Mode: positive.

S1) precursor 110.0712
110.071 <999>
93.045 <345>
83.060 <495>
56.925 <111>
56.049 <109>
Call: Ion formula C5H8N3+; adduct and structure open. May be an in-source fragment. RT = 713 s CE 50.
Peak formulas, by exact mass: 56.049 = C3H6N+ loss of C2H2N2; 83.060 = C4H7N2+ loss of HCN; 93.045 = C5H5N2+ loss of NH3; 110.071 = precursor

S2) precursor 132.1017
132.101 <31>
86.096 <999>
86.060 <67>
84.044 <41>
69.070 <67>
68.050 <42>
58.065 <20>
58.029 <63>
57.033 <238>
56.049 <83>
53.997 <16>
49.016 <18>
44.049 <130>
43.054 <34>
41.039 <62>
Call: Formula C6H13NO2, ion [M+H]+. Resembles Leucine (CC(C)CC(N)C(=O)O) but not peak for peak; possibly an isomer. Could also be Norleucine (CCCCC(N)C(=O)O). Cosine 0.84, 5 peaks. RT = 733 s CE 50.
Peak formulas, by exact mass: 41.039 = C3H5+ loss of C3H9NO2; 43.054 = C3H7+ loss of C3H7NO2; 44.049 = C2H6N+ loss of C4H8O2; 69.070 = C5H9+ loss of CH5NO2; 86.096 = C5H12N+ loss of CH2O2; 132.101 = precursor

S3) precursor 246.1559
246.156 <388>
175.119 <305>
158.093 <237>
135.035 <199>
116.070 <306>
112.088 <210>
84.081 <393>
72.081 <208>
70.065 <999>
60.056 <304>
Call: C9H20N5O3+; most likely C9H19N5O3 as [M+H]+. No structure assigned. RT = 820 s CE 50.
Peak formulas, by exact mass: 70.065 = C4H8N+; 72.081 = C4H10N+; 84.081 = C5H10N+; 116.070 = C5H10NO2+; 175.119 = C6H15N4O2+ loss of C3H5NO; 246.156 = precursor
Chance of each structure for C9H19N5O3 [M+H]+: Arginylalanine, CC(NC(=O)C(N)CCCNC(=N)N)C(=O)O: 0.42; alanylarginine, CC(N)C(=O)NC(CCCN=C(N)N)C(=O)O: 0.05; something else: 0.53

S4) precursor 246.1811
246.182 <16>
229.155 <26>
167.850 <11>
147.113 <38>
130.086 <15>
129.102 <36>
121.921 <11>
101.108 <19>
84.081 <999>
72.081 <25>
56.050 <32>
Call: C11H24N3O3+; most likely C11H23N3O3 as [M+H]+. No structure assigned. RT = 723 s CE 50.
Peak formulas, by exact mass: 84.081 = C5H10N+; 246.182 = precursor
Chance of each structure for C11H23N3O3 [M+H]+: Lysylvaline, CC(C)C(NC(=O)C(N)CCCCN)C(=O)O: 0.30; Valyllysine, CC(C)C(N)C(=O)NC(CCCCN)C(=O)O: 0.05; something else: 0.65

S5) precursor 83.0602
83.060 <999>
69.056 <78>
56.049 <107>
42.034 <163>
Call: Ion formula C4H7N2+; adduct and structure open. RT = 709 s CE 50.
Peak formulas, by exact mass: 42.034 = C2H4N+ loss of C2H3N; 56.049 = C3H6N+ loss of HCN; 83.060 = precursor

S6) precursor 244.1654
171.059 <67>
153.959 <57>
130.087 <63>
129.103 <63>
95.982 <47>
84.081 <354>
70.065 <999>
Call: C11H22N3O3+; most likely C11H21N3O3 as [M+H]+. No structure assigned. RT = 765 s CE 50.
Peak formulas, by exact mass: 70.065 = C4H8N+; 84.081 = C5H10N+; 129.103 = C6H13N2O+; 130.087 = C6H12NO2+
Chance of each structure for C11H21N3O3 [M+H]+: Lysylproline, NCCCCC(N)C(=O)N1CCCC1C(=O)O: 0.16; prolyllysine, NCCCCC(NC(=O)C1CCCN1)C(=O)O: 0.14; something else: 0.70

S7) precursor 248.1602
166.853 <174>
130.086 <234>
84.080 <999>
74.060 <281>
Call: C10H22N3O4+; most likely C10H21N3O4 as [M+H]+. No structure assigned. RT = 843 s CE 50.
Peak formulas, by exact mass: 74.060 = C3H8NO+; 84.080 = C5H10N+; 130.086 = C6H12NO2+
Chance of each structure for C10H21N3O4 [M+H]+: Thr-Lys, CC(O)C(N)C(=O)NC(CCCCN)C(=O)O: 0.15; something else: 0.85

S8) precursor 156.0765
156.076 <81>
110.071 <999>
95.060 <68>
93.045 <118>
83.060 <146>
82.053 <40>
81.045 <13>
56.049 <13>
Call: Putatively histidine (C6H9N3O2, [M+H]+): NC(Cc1cnc[nH]1)C(=O)O. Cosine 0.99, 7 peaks. RT = 714 s CE 50.
Peak formulas, by exact mass: 56.049 = C3H6N+; 81.045 = C4H5N2+ loss of C2H5NO2; 83.060 = C4H7N2+ loss of C2H3NO2; 93.045 = C5H5N2+ loss of CH5NO2; 95.060 = C5H7N2+ loss of CH3NO2; 110.071 = C5H8N3+ histidine immonium; 156.076 = precursor

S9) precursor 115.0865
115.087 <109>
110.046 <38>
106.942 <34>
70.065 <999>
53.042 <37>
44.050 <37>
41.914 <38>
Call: C5H11N2O+; most likely C5H10N2O as [M+H]+. No structure assigned. RT = 885 s CE 50.
Peak formulas, by exact mass: 70.065 = C4H8N+ loss of CH3NO; 115.087 = precursor
Chance of each structure for C5H10N2O [M+H]+: prolinamide, NC(=O)C1CCCN1: 0.25; 3-aminopiperidin-2-one, NC1CCCNC1=O: 0.05; 2-amino-2-methylbut-3-enamide, C=CC(C)(N)C(N)=O: 0.03; something else: 0.67

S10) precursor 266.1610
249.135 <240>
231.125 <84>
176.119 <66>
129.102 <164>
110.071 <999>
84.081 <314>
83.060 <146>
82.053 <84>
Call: Ion formula C12H20N5O2+; adduct and structure open. RT = 749 s CE 50.
Peak formulas, by exact mass: 83.060 = C4H7N2+; 84.081 = C5H10N+; 110.071 = C5H8N3+; 129.102 = C6H13N2O+; 176.119 = C10H14N3+ loss of C2H6N2O2; 231.125 = C12H15N4O+ loss of H2O + NH3; 249.135 = C12H17N4O2+ loss of NH3

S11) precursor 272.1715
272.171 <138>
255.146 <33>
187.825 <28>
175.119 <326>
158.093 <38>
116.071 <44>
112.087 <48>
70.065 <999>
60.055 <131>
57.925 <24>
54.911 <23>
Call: C11H22N5O3+; most likely C11H21N5O3 as [M+H]+. No structure assigned. RT = 750 s CE 50.
Peak formulas, by exact mass: 70.065 = C4H8N+; 112.087 = C5H10N3+; 116.071 = C5H10NO2+; 175.119 = C6H15N4O2+ loss of C5H7NO; 272.171 = precursor
Chance of each structure for C11H21N5O3 [M+H]+: NC(N)=NCCCC(N)C(=O)N1CCCC1C(=O)O: 0.40; Prolylarginine, N=C(N)NCCCC(NC(=O)C1CCCN1)C(=O)O: 0.07; something else: 0.53

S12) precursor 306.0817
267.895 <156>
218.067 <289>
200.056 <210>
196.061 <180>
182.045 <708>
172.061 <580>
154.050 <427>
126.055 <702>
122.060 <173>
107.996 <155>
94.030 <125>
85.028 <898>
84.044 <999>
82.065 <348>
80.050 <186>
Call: C11H16NO9+; most likely C11H15NO9 as [M+H]+. No structure assigned. Class: Carboxylic acids and derivatives. RT = 775 s CE 50.
Peak formulas, by exact mass: 80.050 = C5H6N+; 82.065 = C5H8N+; 84.044 = C4H6NO+; 85.028 = C4H5O2+; 122.060 = C7H8NO+; 126.055 = C6H8NO2+; 154.050 = C7H8NO3+; 172.061 = C7H10NO4+; 182.045 = C8H8NO4+; 196.061 = C9H10NO4+; 200.056 = C8H10NO5+; 218.067 = C8H12NO6+ loss of C3H4O3

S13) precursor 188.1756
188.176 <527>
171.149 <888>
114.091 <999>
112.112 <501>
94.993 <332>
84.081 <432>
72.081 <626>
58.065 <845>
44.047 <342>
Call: [M+H]+ of N8-Acetylspermidine (C9H21N3O); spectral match. CC(O)=NCCCCNCCCN. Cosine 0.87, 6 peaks. RT = 784 s CE 50.
Peak formulas, by exact mass: 58.065 = C3H8N+; 72.081 = C4H10N+; 84.081 = C5H10N+; 112.112 = C7H14N+ loss of C2H8N2O; 114.091 = C6H12NO+ loss of C3H10N2; 171.149 = C9H19N2O+ loss of NH3; 188.176 = precursor

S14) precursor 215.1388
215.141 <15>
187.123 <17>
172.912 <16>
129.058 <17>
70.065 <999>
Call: Ion formula C10H19N2O3+; adduct and structure open. Class: Carboxylic acids and derivatives. RT = 818 s CE 50.
Peak formulas, by exact mass: 70.065 = C4H8N+; 215.141 = precursor

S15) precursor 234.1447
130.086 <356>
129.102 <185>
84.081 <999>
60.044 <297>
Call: C9H20N3O4+; most likely C9H19N3O4 as [M+H]+. No structure assigned. Class: Carboxylic acids and derivatives. RT = 878 s CE 50.
Peak formulas, by exact mass: 60.044 = C2H6NO+; 84.081 = C5H10N+; 129.102 = C6H13N2O+; 130.086 = C6H12NO2+
Chance of each structure for C9H19N3O4 [M+H]+: Seryl-lysine, NCCCCC(NC(=O)C(N)CO)C(=O)O: 0.33; Lysyl-serine, NCCCCC(N)C(=O)NC(CO)C(=O)O: 0.05; something else: 0.62

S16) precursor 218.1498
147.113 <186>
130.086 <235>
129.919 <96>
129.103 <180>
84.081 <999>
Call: Ion formula C9H20N3O3+; adduct and structure open. Class: Carboxylic acids and derivatives. RT = 834 s CE 50.
Peak formulas, by exact mass: 84.081 = C5H10N+; 129.103 = C6H13N2O+ loss of C3H7NO2; 130.086 = C6H12NO2+ loss of C3H8N2O; 147.113 = C6H15N2O2+ loss of C3H5NO

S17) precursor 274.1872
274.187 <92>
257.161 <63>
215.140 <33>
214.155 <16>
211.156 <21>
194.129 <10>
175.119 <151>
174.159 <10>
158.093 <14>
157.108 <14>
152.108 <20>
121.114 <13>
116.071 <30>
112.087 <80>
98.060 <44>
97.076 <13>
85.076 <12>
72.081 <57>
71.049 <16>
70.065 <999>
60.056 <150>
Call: C11H24N5O3+; most likely C11H23N5O3 as [M+H]+. No structure assigned. RT = 715 s CE 50.
Peak formulas, by exact mass: 70.065 = C4H8N+; 72.081 = C4H10N+; 98.060 = C5H8NO+; 112.087 = C5H10N3+; 175.119 = C6H15N4O2+ loss of C5H9NO; 257.161 = C11H21N4O3+ loss of NH3; 274.187 = precursor
Chance of each structure for C11H23N5O3 [M+H]+: Arg-Val, CC(C)C(NC(=O)C(N)CCCNC(=N)N)C(=O)O: 0.16; something else: 0.84

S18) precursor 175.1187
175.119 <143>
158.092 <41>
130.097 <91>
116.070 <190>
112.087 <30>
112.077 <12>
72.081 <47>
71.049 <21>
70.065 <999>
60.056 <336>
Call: Neutral formula C6H14N4O2 ([M+H]+); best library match Arginine, SMILES N=C(N)NCCCC(N)C(=O)O. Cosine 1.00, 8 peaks. RT = 784 s CE 50.
Peak formulas, by exact mass: 70.065 = C4H8N+; 71.049 = C4H7O+; 72.081 = C4H10N+; 112.087 = C5H10N3+ loss of CH5NO2; 116.070 = C5H10NO2+ loss of CH5N3; 130.097 = C5H12N3O+ loss of CH3NO; 158.092 = C6H12N3O2+ loss of NH3; 175.119 = precursor

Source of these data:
Species: Escherichia coli
Acquired on: Thermo Orbitrap Exploris 240
Time: 4 h
Dose: 4x MIC
Strain: clinical isolate
Material: culture supernatant
Project: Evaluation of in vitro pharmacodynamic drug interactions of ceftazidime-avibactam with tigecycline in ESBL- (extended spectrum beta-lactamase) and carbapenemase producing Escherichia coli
